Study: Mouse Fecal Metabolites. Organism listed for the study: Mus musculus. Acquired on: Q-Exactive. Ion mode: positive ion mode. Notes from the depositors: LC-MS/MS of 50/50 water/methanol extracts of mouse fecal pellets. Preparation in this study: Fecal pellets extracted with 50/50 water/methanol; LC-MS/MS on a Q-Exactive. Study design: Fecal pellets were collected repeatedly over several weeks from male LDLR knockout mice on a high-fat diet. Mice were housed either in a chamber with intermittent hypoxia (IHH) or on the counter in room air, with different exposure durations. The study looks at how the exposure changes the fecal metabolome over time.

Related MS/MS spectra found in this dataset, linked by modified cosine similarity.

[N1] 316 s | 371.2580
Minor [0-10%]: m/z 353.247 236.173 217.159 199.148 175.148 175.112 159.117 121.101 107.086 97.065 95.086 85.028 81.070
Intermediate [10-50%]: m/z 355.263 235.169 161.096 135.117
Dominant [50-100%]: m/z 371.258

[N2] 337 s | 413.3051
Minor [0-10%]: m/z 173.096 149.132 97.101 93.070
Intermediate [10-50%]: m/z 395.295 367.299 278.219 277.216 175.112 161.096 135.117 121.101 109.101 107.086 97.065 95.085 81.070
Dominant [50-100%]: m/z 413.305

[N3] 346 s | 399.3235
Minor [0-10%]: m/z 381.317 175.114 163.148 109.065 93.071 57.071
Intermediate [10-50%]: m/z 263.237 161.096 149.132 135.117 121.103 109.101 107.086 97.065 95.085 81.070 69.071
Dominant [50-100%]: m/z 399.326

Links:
N2 vs N1: delta m/z 42.047, +C3H6
N2 vs N3: delta m/z 13.982, +O -H2

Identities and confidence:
N1: C24H34O3, [M+H]+: CC(CCC(=O)O)C1CCC2C3=CC=C4CC(=O)CCC4(C)C3CCC21C or an isomer (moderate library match).
N2: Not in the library, but it fragments like a known compound (CC(CCC(=O)O)C1CCC2C3=CC=C4CC(=O)CCC4(C)C3CCC21C) offset by +42.0470 = +C3H6. Likely C27H40O3, observed as [M+H]+. The scaffold is a hypothesis.
N3: Ion C27H43O2+, likely [M+H]+ of C27H42O2; structure open. Class: Steroids and steroid derivatives.
